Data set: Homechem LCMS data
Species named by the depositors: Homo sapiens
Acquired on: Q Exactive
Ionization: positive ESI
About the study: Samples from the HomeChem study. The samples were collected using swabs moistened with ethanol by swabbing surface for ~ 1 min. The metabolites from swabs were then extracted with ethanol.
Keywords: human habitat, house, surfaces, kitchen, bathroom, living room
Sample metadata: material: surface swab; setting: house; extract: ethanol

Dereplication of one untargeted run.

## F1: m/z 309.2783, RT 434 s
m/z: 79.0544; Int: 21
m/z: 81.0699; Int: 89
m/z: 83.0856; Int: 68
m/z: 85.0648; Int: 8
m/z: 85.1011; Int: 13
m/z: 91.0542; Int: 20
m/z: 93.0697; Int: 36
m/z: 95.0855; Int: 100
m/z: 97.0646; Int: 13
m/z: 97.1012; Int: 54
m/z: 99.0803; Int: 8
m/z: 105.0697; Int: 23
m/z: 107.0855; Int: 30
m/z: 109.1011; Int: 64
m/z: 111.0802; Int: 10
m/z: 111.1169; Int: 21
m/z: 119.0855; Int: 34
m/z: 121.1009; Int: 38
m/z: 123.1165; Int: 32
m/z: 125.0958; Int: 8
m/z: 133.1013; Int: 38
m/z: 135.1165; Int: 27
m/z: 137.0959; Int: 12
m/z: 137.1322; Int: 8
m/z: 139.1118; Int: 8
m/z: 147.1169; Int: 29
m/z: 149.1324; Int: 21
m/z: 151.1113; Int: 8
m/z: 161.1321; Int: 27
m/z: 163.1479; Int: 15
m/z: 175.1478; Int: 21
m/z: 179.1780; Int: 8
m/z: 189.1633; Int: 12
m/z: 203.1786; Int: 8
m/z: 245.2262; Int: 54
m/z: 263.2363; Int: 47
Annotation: Ion formula C20H37O2+; adduct and structure open. Likely class: Fatty Acyls. (p = 1.00).
Peak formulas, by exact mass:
79.0544: C6H7+
81.0699: C6H9+
83.0856: C6H11+
85.0648: C5H9O+
85.1011: C6H13+
91.0542: C7H7+
93.0697: C7H9+
95.0855: C7H11+
97.0646: C6H9O+
97.1012: C7H13+
99.0803: C6H11O+
105.0697: C8H9+
107.0855: C8H11+
109.1011: C8H13+
111.0802: C7H11O+
111.1169: C8H15+
119.0855: C9H11+
121.1009: C9H13+
123.1165: C9H15+
133.1013: C10H13+
135.1165: C10H15+
137.0959: C9H13O+
137.1322: C10H17+
139.1118: C9H15O+
147.1169: C11H15+
149.1324: C11H17+
151.1113: C10H15O+
161.1321: C12H17+
163.1479: C12H19+
245.2262: C18H29+
263.2363: C18H31O+

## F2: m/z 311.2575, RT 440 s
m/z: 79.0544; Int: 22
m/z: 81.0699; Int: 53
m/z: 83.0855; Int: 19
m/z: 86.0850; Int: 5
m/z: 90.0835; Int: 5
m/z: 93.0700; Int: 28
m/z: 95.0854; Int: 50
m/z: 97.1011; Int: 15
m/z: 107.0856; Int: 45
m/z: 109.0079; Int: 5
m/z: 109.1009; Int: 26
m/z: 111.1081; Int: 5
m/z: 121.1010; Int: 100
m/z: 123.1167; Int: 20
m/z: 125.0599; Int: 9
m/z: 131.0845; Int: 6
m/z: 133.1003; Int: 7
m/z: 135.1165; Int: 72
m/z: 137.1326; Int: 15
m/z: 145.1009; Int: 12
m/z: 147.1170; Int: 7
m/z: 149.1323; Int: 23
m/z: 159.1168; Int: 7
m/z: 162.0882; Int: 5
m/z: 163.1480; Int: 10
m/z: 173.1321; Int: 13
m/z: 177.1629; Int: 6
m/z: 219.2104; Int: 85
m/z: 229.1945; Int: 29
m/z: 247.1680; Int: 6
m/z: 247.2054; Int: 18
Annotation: Ion formula C19H35O3+; adduct and structure open. (p = 1.00).
Peak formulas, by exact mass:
79.0544: C6H7+
81.0699: C6H9+
83.0855: C6H11+
93.0700: C7H9+
95.0854: C7H11+
97.1011: C7H13+
107.0856: C8H11+
109.1009: C8H13+
121.1010: C9H13+
123.1167: C9H15+
125.0599: C7H9O2+
131.0845: C10H11+
133.1003: C10H13+
135.1165: C10H15+
137.1326: C10H17+
145.1009: C11H13+
147.1170: C11H15+
149.1323: C11H17+
159.1168: C12H15+
163.1480: C12H19+
177.1629: C13H21+
219.2104: C16H27+
229.1945: C17H25+
247.2054: C17H27O+

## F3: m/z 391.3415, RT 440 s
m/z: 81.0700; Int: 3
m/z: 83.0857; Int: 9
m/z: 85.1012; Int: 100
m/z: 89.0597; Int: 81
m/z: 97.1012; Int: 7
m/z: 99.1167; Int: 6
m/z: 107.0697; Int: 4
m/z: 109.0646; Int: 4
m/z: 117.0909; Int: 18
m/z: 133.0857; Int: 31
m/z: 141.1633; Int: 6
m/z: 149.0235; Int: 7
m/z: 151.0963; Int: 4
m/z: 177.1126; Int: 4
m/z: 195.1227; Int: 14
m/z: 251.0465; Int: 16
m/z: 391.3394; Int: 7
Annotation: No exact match. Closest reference: 3,6,9,12-Tetraoxatetracosan-1-ol, CCCCCCCCCCCCOCCOCCOCCOCCO ([M+H]+ 363.3105), shifted by +28.0313 (+C2H4). Ion C22H47O5+, neutral C22H46O5. Treat the relationship as a lead only.
Peak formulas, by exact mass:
83.0857: C6H11+
85.1012: C6H13+
97.1012: C7H13+
99.1167: C7H15+
107.0697: C4H11O3+
117.0909: C6H13O2+
141.1633: C10H21+
151.0963: C6H15O4+
195.1227: C8H19O5+
391.3394: precursor

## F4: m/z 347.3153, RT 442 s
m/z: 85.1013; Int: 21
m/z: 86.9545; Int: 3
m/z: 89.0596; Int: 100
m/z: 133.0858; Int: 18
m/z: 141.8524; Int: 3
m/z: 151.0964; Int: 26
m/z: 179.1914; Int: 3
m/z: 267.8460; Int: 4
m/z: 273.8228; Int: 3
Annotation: Likely formula C20H42O4 ([M+H]+, ion C20H43O4+). Likely class: Organooxygen compounds. (p = 0.98).
Ranked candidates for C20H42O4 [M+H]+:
2-[2-(2-tetradecoxyethoxy)ethoxy]ethanol, CCCCCCCCCCCCCCOCCOCCOCCO: 0.58
other: 0.42
Peak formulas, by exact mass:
85.1013: C6H13+
151.0964: C6H15O4+

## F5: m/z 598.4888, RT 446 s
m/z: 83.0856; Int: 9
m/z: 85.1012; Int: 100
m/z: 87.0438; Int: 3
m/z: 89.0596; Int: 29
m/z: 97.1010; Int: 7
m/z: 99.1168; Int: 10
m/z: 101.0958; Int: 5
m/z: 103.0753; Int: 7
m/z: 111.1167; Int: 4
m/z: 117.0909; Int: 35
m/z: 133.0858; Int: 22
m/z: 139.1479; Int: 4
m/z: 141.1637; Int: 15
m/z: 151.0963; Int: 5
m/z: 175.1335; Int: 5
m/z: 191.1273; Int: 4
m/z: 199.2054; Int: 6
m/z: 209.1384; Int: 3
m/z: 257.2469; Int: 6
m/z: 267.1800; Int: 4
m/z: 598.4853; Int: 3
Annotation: Likely formula C31H64O9 ([M+NH4]+, ion C31H68NO9+). Likely class: Organooxygen compounds. (p = 0.91).
Ranked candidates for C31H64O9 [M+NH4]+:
CCCCCCCCCCOCC(C)OCC(C)OCC(C)OCC(C)OCC(C)OCCOCCOCCO (in silico): 0.22
other: 0.78
Peak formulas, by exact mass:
83.0856: C6H11+
85.1012: C6H13+
97.1010: C7H13+
99.1168: C7H15+
101.0958: C6H13O+
103.0753: C5H11O2+
117.0909: C6H13O2+
139.1479: C10H19+
141.1637: C10H21+
151.0963: C6H15O4+
175.1335: C9H19O3+
191.1273: C9H19O4+
199.2054: C13H27O+
257.2469: C16H33O2+
598.4853: precursor

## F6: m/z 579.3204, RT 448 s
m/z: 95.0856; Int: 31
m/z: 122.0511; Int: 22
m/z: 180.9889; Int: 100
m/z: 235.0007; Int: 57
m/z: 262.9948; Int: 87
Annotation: No confident match or formula.

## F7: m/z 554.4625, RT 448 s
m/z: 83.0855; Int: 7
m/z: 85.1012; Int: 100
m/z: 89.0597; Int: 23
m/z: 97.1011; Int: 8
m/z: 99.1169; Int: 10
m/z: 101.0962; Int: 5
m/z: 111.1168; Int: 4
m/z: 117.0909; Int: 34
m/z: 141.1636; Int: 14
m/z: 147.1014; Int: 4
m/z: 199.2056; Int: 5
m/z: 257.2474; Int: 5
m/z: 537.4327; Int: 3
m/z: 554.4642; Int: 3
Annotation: Likely formula C29H60O8 ([M+NH4]+, ion C29H64NO8+). Likely class: Organooxygen compounds. (p = 0.94).
Ranked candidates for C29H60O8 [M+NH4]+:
CCCCCCCCCCOCC(C)OCC(C)OCC(C)OCC(C)OCC(C)OCCOCCO (in silico): 0.22
other: 0.78
Peak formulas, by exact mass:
83.0855: C6H11+
85.1012: C6H13+
97.1011: C7H13+
99.1169: C7H15+
101.0962: C6H13O+
111.1168: C8H15+
117.0909: C6H13O2+
141.1636: C10H21+
199.2056: C13H27O+
257.2474: C16H33O2+
554.4642: precursor

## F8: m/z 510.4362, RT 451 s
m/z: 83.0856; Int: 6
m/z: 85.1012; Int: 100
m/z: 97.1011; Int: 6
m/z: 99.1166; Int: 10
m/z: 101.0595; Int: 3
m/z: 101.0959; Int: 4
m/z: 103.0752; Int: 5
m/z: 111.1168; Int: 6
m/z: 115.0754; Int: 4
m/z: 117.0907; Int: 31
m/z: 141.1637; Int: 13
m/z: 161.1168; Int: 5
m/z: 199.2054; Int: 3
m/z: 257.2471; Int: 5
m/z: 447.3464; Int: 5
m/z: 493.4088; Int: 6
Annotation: Likely formula C27H56O7 ([M+NH4]+, ion C27H60NO7+). (p = 0.98).
Ranked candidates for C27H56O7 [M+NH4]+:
CCCCCCCCCCOCC(C)OCC(C)OCC(C)OCC(C)OCC(C)OCCO (in silico): 0.16
CCCCCCCCCCOCC(C)OCC(C)OCC(C)OCC(C)OCCOCCOC (in silico): 0.03
other: 0.81
Peak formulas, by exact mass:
83.0856: C6H11+
85.1012: C6H13+
97.1011: C7H13+
99.1166: C7H15+
103.0752: C5H11O2+
111.1168: C8H15+
117.0907: C6H13O2+
141.1637: C10H21+
161.1168: C8H17O3+
257.2471: C16H33O2+
493.4088: C27H57O7+

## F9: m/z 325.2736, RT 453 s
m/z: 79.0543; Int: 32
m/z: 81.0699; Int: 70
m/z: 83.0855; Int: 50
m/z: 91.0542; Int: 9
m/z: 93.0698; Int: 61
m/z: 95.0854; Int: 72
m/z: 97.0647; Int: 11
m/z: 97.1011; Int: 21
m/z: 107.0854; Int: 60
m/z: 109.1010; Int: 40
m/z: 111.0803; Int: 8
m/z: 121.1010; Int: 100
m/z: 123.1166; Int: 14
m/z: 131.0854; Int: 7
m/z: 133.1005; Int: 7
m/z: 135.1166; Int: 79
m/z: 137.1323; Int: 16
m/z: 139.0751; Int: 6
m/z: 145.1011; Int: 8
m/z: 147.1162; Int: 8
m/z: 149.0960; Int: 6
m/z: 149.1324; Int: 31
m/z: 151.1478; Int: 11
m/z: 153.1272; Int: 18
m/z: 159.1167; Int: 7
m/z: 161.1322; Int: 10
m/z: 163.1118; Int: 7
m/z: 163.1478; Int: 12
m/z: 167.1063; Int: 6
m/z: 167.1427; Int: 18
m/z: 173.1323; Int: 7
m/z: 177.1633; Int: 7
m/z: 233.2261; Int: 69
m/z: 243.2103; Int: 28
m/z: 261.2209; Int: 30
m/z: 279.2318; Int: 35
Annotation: Ion formula C20H37O3+; adduct and structure open. Likely class: Fatty Acyls. (p = 1.00).
Peak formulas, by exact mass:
79.0543: C6H7+
81.0699: C6H9+
83.0855: C6H11+
91.0542: C7H7+
93.0698: C7H9+
95.0854: C7H11+
97.0647: C6H9O+
97.1011: C7H13+
107.0854: C8H11+
109.1010: C8H13+
111.0803: C7H11O+
121.1010: C9H13+
123.1166: C9H15+
131.0854: C10H11+
133.1005: C10H13+
135.1166: C10H15+
137.1323: C10H17+
139.0751: C8H11O2+
145.1011: C11H13+
147.1162: C11H15+
149.0960: C10H13O+
149.1324: C11H17+
151.1478: C11H19+
153.1272: C10H17O+
159.1167: C12H15+
161.1322: C12H17+
163.1118: C11H15O+
163.1478: C12H19+
167.1063: C10H15O2+
167.1427: C11H19O+
173.1323: C13H17+
177.1633: C13H21+
233.2261: C17H29+
243.2103: C18H27+
261.2209: C18H29O+
279.2318: C18H31O2+

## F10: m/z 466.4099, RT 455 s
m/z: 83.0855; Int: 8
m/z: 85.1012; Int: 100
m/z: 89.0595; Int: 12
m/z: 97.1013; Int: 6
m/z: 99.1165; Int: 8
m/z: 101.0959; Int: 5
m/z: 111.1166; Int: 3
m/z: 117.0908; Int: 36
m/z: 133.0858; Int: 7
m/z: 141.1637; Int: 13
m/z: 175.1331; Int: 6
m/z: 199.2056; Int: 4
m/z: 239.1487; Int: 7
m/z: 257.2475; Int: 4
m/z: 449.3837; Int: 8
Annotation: Likely formula C25H52O6 ([M+NH4]+, ion C25H56NO6+). Likely class: Organooxygen compounds. (p = 0.98).
Ranked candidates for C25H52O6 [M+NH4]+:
CCCCCCCCCCOCC(C)OCC(C)OCC(C)OCC(C)OCC(C)O (in silico): 0.19
CCCCCCCCCCOC(C)COC(C)COC(C)COC(C)COC(C)CO: 0.04
other: 0.77
Peak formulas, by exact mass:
83.0855: C6H11+
85.1012: C6H13+
97.1013: C7H13+
99.1165: C7H15+
101.0959: C6H13O+
117.0908: C6H13O2+
141.1637: C10H21+
175.1331: C9H19O3+
239.1487: C10H23O6+
449.3837: C25H53O6+

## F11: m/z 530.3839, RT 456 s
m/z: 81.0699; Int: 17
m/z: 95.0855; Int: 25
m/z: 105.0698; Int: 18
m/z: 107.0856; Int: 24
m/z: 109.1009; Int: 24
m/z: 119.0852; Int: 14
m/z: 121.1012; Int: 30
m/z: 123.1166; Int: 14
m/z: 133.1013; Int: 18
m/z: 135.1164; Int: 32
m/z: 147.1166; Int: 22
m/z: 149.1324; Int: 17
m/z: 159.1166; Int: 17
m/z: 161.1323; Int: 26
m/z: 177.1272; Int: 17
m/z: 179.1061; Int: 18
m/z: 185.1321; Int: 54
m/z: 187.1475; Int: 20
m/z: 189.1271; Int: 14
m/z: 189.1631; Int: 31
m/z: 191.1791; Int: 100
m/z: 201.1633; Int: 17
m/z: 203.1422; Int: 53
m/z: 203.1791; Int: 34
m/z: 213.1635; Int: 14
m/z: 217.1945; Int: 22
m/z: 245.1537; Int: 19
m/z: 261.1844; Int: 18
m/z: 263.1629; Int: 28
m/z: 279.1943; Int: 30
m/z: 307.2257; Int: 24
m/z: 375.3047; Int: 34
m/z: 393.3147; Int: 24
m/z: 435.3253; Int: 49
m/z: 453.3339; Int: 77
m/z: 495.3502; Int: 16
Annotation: Likely formula C32H48O5 ([M+NH4]+, ion C32H52NO5+). (p = 0.98).
Peak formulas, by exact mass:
81.0699: C6H9+
95.0855: C7H11+
105.0698: C8H9+
107.0856: C8H11+
109.1009: C8H13+
119.0852: C9H11+
121.1012: C9H13+
123.1166: C9H15+
133.1013: C10H13+
135.1164: C10H15+
147.1166: C11H15+
149.1324: C11H17+
159.1166: C12H15+
161.1323: C12H17+
177.1272: C12H17O+
179.1061: C11H15O2+
185.1321: C14H17+
187.1475: C14H19+
189.1271: C13H17O+
189.1631: C14H21+
191.1791: C14H23+
201.1633: C15H21+
203.1422: C14H19O+
203.1791: C15H23+
213.1635: C16H21+
217.1945: C16H25+
245.1537: C16H21O2+
261.1844: C17H25O2+
263.1629: C16H23O3+
279.1943: C17H27O3+
307.2257: C19H31O3+
393.3147: C28H41O+
435.3253: C30H43O2+

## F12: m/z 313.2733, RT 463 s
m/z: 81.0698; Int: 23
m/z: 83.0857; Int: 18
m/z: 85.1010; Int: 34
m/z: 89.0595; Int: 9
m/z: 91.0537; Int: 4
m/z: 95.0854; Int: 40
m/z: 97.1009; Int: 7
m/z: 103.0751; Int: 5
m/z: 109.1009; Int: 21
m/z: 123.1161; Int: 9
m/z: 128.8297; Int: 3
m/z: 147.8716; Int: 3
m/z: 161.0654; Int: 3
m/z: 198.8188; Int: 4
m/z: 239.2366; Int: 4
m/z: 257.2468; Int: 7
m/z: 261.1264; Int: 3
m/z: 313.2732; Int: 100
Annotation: Ion formula C19H37O3+; adduct and structure open. Likely class: Glycerolipids. (p = 1.00).
Peak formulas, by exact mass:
81.0698: C6H9+
83.0857: C6H11+
85.1010: C6H13+
91.0537: C7H7+
95.0854: C7H11+
97.1009: C7H13+
103.0751: C5H11O2+
109.1009: C8H13+
123.1161: C9H15+
239.2366: C16H31O+
257.2468: C16H33O2+
313.2732: precursor
